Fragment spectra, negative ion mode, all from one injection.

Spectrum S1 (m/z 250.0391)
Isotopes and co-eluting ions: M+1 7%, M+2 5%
129.0183:1000 C5H5O4-
172.0609:567 C7H10NO4-
86.0235:225 C3H4NO2-
118.0321:162
120.0115:148 C3H6NO2S-
85.0282:119
250.0398:116
154.0505:89 C7H8NO3-
126.0549:87
101.0233:68
206.0489:60
232.0280:52 C8H10NO5S-
216.0509:47 C8H10NO6-
58.0285:44
163.0426:35
165.0402:33
Assignment: Level 3: related to the [M-H]- ion of gamma-Glutamylcysteine, NC(CCC(=O)NC(CS)C(=O)O)C(=O)O, with +O -HN (+0.9840 Da). So [M-H]- of C8H13NO6S. Reads as NH replaced by O (such as amide to acid). The formula is firmer than the structure. Retention time: 8.1 min. CE 30.

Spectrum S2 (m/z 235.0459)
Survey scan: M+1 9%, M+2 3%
59.0125:1000 C2H3O2-
149.0446:253 C5H9O5-
103.0025:193 C3H3O4-
131.0339:132 C5H7O4-
191.0557:50 C7H11O6-
73.0283:40 C3H5O2-
Assignment: Likely formula C8H12O8 ([M-H]-, ion C8H11O8-). (p = 0.90). Retention time: 8.1 min. CE 30.

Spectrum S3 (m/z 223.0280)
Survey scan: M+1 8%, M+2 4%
135.0111:1000 C4H7O3S-
136.9904:532 C3H5O4S-
223.0279:512 precursor
74.9897:458 C2H3OS-
120.9954:452 C3H5O3S-
91.0211:266 C3H7OS-
73.0104:89 C3H5S-
87.0076:77 C3H3O3-
110.9841:62
179.0370:33
89.0054:24
205.0167:23
78.9578:23
135.0443:22
Assignment: Likely formula C7H12O6S ([M-H]-, ion C7H11O6S-). (p = 1.00). Retention time: 8.2 min. CE 30.
Candidates for C7H12O6S [M-H]-, with the chance of each: O=C(O)C(O)CCSCC(O)C(=O)O (in silico), p=0.16 | CC(O)(CSCC(O)C(=O)O)C(=O)O (in silico), p=0.03 | none of these, p=0.81

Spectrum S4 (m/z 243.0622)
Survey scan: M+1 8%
113.0345:1000 C4H5N2O2-
96.0079:885 C4H2NO2-
129.0182:885 C5H5O4-
225.0516:639
172.0609:566 C7H10NO4-
154.0500:270 C7H8NO3-
128.0342:263 C5H6NO3-
243.0621:262 precursor
100.0392:253 C4H6NO2-
85.0282:205 C4H5O2-
146.0449:204 C5H8NO4-
126.0550:174 C6H8NO2-
82.0285:139 C4H4NO-
101.0232:115 C4H5O3-
Assignment: Likely formula C9H12N2O6 ([M-H]-, ion C9H11N2O6-). (p = 1.00). Retention time: 8.2 min. CE 30.

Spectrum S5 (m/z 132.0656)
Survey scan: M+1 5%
132.0656:1000 precursor
86.0599:368 C4H8NO-
115.0026:170
71.0125:128 C3H3O2-
112.0390:122
84.0441:100 C4H6NO-
114.0551:84 C5H8NO2-
130.0498:74
72.9921:16 C2HO3-
66.0337:14
Assignment: Composition C5H10NO3-; not identified further. (p = 1.00). Retention time: 8.2 min. CE 30.

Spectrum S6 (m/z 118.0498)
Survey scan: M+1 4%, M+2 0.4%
74.0235:1000 C2H4NO2-
72.0078:450 C2H2NO2-
118.0497:275 precursor
98.0235:28
Assignment: Likely formula C4H9NO3 ([M-H]-, ion C4H8NO3-). (p = 0.91). Retention time: 8.2 min. CE 30.
Candidates for C4H9NO3 [M-H]-, with the chance of each: threonine, CC(O)C(N)C(=O)O, p=0.25 | 2,3-dihydroxybutanamide, CC(O)C(O)C(N)=O, p=0.16 | O-methylserine, COCC(N)C(=O)O, p=0.09 | none of these, p=0.50

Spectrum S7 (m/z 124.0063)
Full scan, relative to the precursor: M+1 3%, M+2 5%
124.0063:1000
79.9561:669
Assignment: [M-H]- of C2H7NO3S: Taurine, NCCS(=O)(=O)O. Class: Organic sulfonic acids and derivatives. (p = 0.95). Retention time: 8.2 min. CE 30.
Candidates for C2H7NO3S [M-H]-, with the chance of each: Taurine, NCCS(=O)(=O)O, p=0.95 | none of these, p=0.05

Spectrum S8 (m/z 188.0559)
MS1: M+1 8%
128.0343:1000 C5H6NO3-
102.0549:808 C4H8NO2-
188.0560:660 precursor
144.0656:577 C6H10NO3-
59.0126:388 C2H3O2-
99.9246:367
170.0452:303 C7H8NO4-
142.0501:254
100.0756:210 C5H10NO-
115.9196:205
116.9274:179
114.0549:147
98.0235:146
126.0551:124 C6H8NO2-
146.0450:119 C5H8NO4-
58.0286:89 C2H4NO-
84.9375:69
175.9417:68
129.9355:64
100.9323:56
142.9437:51
100.0393:39 C4H6NO2-
Assignment: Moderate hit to N-acetyl-dl-glutamic acid, CC(=O)NC(CCC(=O)O)C(=O)O; C7H11NO5 as [M-H]-. The formula is firmer than the structure. Retention time: 8.2 min. CE 30.

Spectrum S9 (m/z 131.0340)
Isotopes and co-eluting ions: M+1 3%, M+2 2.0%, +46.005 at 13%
73.0282:1000 C3H5O2-
71.0125:220 C3H3O2-
59.0126:56 C2H3O2-
131.0342:48 precursor
68.9455:24
94.9298:21
Assignment: Composition C5H7O4-; not identified further. (p = 0.98). Retention time: 8.3 min. CE 30.

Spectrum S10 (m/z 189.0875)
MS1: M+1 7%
171.0767:1000 C7H11N2O3-
189.0875:354 precursor
153.0661:331 C7H9N2O2-
128.0343:145 C5H6NO3-
169.0611:79
82.0286:74 C4H4NO-
143.0816:56 C6H11N2O2-
141.0659:34
112.0392:29
127.0502:27
84.0443:23
Assignment: Composition C7H13N2O4-; not identified further. Class: Carboxylic acids and derivatives. (p = 1.00). Retention time: 8.4 min. CE 30.

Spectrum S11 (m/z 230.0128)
108.0443:1000 C6H6NO-
86.0235:774 C3H4NO2-
152.0344:590 C7H6NO3-
142.0322:226 C6H8NOS-
98.9899:211 C4H3OS-
96.0443:204 C5H6NO-
142.9799:129 C5H3O3S-
230.0128:105 precursor
186.0227:91 C7H8NO3S-
168.0118:58 C7H6NO2S-
99.0263:57 C5H7S-
212.0020:55
114.0009:40 C4H4NOS-
212.1034:36
126.0552:31
115.0866:23
Assignment: Likely formula C8H9NO5S ([M-H]-, ion C8H8NO5S-). (p = 0.98). Retention time: 8.5 min. CE 30.
Candidates for C8H9NO5S [M-H]-, with the chance of each: O=C(O)C1CSC2(C(=O)O)CCC(=O)N12, p=0.18 | none of these, p=0.82

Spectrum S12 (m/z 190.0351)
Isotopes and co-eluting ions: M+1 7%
104.0341:1000 C3H6NO3-
74.0235:827 C2H4NO2-
146.0449:550 C5H8NO4-
116.0342:489 C4H6NO3-
84.0442:236 C4H6NO-
98.0236:157 C4H4NO2-
70.0285:144 C3H4NO-
72.0442:84 C3H6NO-
72.0079:26
Assignment: Likely formula C6H9NO6 ([M-H]-, ion C6H8NO6-). (p = 0.99). Retention time: 8.5 min. CE 30.
Candidates for C6H9NO6 [M-H]-, with the chance of each: O=C(O)CC(=O)NC(CO)C(=O)O (in silico), p=0.20 | none of these, p=0.80

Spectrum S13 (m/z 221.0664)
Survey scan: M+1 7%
59.0125:1000 C2H3O2-
99.0440:160 C5H7O2-
81.0334:120 C5H5O-
161.0448:84 C6H9O5-
75.0075:68 C2H3O3-
221.0670:65 precursor
179.0555:60 C6H11O6-
143.0343:55 C6H7O4-
135.0289:55 C4H7O5-
99.0076:48 C4H3O3-
73.0282:40 C3H5O2-
87.0076:29
71.0125:28
71.0491:21
Assignment: Likely formula C8H14O7 ([M-H]-, ion C8H13O7-). (p = 0.99). Retention time: 8.6 min. CE 30.
Candidates for C8H14O7 [M-H]-, with the chance of each: CC(=O)OC(C)C(O)C(O)C(O)C(=O)O (in silico), p=0.07 | 6-acetyloxy-3,4,5-trihydroxyhexanoic acid, CC(=O)OCC(O)C(O)C(O)CC(=O)O, p=0.03 | none of these, p=0.90

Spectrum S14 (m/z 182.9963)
182.9963:1000 precursor
164.9855:758 C4H5O5S-
79.9561:482
120.9954:267 C3H5O3S-
80.9639:70 HO3S-
Assignment: Likely formula C4H8O6S ([M-H]-, ion C4H7O6S-). (p = 0.99). Retention time: 8.6 min. CE 30.
Candidates for C4H8O6S [M-H]-, with the chance of each: 2-hydroxy-4-sulfobutanoic acid, O=C(O)C(O)CCS(=O)(=O)O, p=0.22 | 3-hydroxy-4-sulfobutanoic acid, O=C(O)CC(O)CS(=O)(=O)O, p=0.04 | O=C(O)CCC(O)S(=O)(=O)O (in silico), p=0.03 | none of these, p=0.71

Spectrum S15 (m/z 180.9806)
99.0076:1000 C4H3O3-
80.9639:999 HO3S-
180.9808:131 precursor
Assignment: Composition C4H5O6S-; not identified further. (p = 1.00). Retention time: 8.7 min. CE 30.

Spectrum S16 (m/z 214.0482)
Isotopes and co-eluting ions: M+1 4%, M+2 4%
214.0483:1000 precursor
140.0108:883 C2H7NO4P-
78.9578:427 O3P-
152.9949:251 C3H6O5P-
171.0055:24
Assignment: Composition C5H13NO6P-; not identified further. Class: Glycerophospholipids. (p = 1.00). Retention time: 8.7 min. CE 30.

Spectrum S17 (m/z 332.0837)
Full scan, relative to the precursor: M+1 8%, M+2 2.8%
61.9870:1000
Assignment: Composition C9H18NO12-; not identified further. (p = 0.97). Retention time: 8.8 min. CE 30.

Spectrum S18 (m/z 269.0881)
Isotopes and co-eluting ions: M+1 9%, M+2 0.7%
59.0125:1000 C2H3O2-
89.0232:905 C3H5O3-
71.0126:600 C3H3O2-
101.0232:545 C4H5O3-
119.0339:310 C4H7O4-
113.0232:190 C5H5O3-
149.0447:155 C5H9O5-
131.0338:138 C5H7O4-
179.0557:135 C6H11O6-
85.0282:84 C4H5O2-
73.0283:73 C3H5O2-
143.0342:42 C6H7O4-
83.0126:40 C4H3O2-
97.0281:25 C5H5O2-
Assignment: Level 3: related to the [M-H]- ion of Perseitol, OCC(O)C(O)C(O)C(O)C(O)CO, with +C2H2O2 (+58.0055 Da). Ion C9H17O9-, neutral C9H18O9. The formula is firmer than the structure. Retention time: 8.8 min. CE 30.

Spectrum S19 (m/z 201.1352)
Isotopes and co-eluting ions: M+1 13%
156.0770:1000 C6H10N3O2-
201.1354:538 precursor
114.0549:318 C5H8NO2-
112.0868:44 C5H10N3-
131.0816:43 C5H11N2O2-
153.0186:36
110.0711:20
Assignment: Likely formula C8H18N4O2 ([M-H]-, ion C8H17N4O2-). (p = 1.00). Retention time: 8.9 min. CE 30.
Candidates for C8H18N4O2 [M-H]-, with the chance of each: N,N-dimethylarginine, [H]N=C(NCCCC(N)C(=O)O)N(C)C, p=0.14 | none of these, p=0.86

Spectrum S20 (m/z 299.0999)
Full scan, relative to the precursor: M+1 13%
153.0297:1000 C6H5N2O3-
109.0396:297 C5H5N2O-
299.1001:287 precursor
281.0899:247
145.0611:207 C5H9N2O3-
111.0189:157 C4H3N2O2-
170.0565:143 C6H8N3O3-
127.0502:110 C5H7N2O2-
128.0343:76 C5H6NO3-
206.0573:61
146.0446:44 C5H8NO4-
112.0390:34
113.0344:33
66.0335:29
67.0289:29
143.0454:23
Assignment: Composition C11H15N4O6-; not identified further. Class: Carboxylic acids and derivatives. (p = 0.98). Retention time: 8.9 min. CE 30.

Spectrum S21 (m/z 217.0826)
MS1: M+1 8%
128.0342:1000 C5H6NO3-
88.0391:499 C3H6NO2-
199.0719:182 C8H11N2O4-
145.0610:122 C5H9N2O3-
181.0611:102 C8H9N2O3-
155.0816:90 C7H11N2O2-
217.0826:40 precursor
127.0503:33
Assignment: Composition C8H13N2O5-; not identified further. (p = 1.00). Retention time: 8.9 min. CE 30.

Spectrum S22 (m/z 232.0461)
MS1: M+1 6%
186.0402:1000 C7H8NO5-
214.0354:775
96.0443:754 C5H6NO-
140.0343:386 C6H6NO3-
99.9246:335
115.9196:314
170.0449:297 C7H8NO4-
187.9414:281
232.0463:269 precursor
175.9413:257
142.0499:226 C6H8NO3-
124.0393:206 C6H6NO2-
116.9277:180
186.9329:156
126.0549:153 C6H8NO2-
104.0339:145 C3H6NO3-
157.9310:114
100.9325:105
144.9224:95
158.0451:91 C6H8NO4-
129.9358:81
74.0235:74 C2H4NO2-
Assignment: Composition C8H10NO7-; not identified further. (p = 0.99). Retention time: 9.1 min. CE 30.

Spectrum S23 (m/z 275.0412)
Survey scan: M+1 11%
178.9980:1000
275.0410:339 precursor
127.0026:142 C5H3O4-
151.0027:134
113.0231:118 C5H5O3-
85.0283:98 C4H5O2-
125.0230:74 C6H5O3-
169.0131:57 C7H5O5-
129.0183:57 C5H5O4-
195.0291:55 C9H7O5-
185.0082:51 C7H5O6-
239.0186:49 C10H7O7-
141.0178:47 C6H5O4-
167.0342:29
153.0184:28
111.0073:24
143.0340:23
165.0180:21
Assignment: Best ion formula, uncertain: C10H11O9-. (p = 0.66). Retention time: 9.3 min. CE 30.

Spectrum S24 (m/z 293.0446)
115.0026:1000 C4H3O4-
177.0332:756 C5H9N2O3S-
143.0452:561 C5H7N2O3-
96.9685:455
131.0451:402 C4H7N2O3-
148.9905:365 C4H5O4S-
71.0125:276 C3H3O2-
176.9354:189
194.9459:172 C3HNO7S-•
293.0456:161 precursor
195.0509:121 C9H9NO4-•
99.0551:110 C4H7N2O-
105.0006:102 C3H5O2S-
74.0235:82 C2H4NO2-
113.0347:75 C4H5N2O2-
58.0285:63 C2H4NO-
78.9579:41
203.0666:39
101.0229:36
Assignment: Composition C9H13N2O7S-; not identified further. (p = 0.99). Retention time: 9.3 min. CE 30.

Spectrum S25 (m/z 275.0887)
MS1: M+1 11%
128.0343:1000 C5H6NO3-
146.0450:857 C5H8NO4-
178.9980:718
275.0896:199
102.0549:152 C4H8NO2-
239.0671:114
257.0788:91
151.0031:91
195.0773:77
127.0029:61 C5H3O4-
113.0234:57 C5H5O3-
85.0284:56 C4H5O2-
125.0236:55 C6H5O3-
129.0188:48 C5H5O4-
127.0504:46 C5H7N2O2-
153.0185:45 C7H5O4-
195.0291:44 C9H7O5-
169.0137:27
185.0093:25
141.0188:23
239.0213:23
83.0127:22
Assignment: Composition C10H15N2O7-; not identified further. (p = 1.00). Retention time: 9.3 min. CE 30.

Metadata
Sample origin: Arabidopsis thaliana
MS platform: Thermo Q Exactive HF hybrid Orbitrap
Method: HILIC amide, negative mode
Material: plant tissue
Study: Arabidopsis Nit1 knockout metabolomics
Accession: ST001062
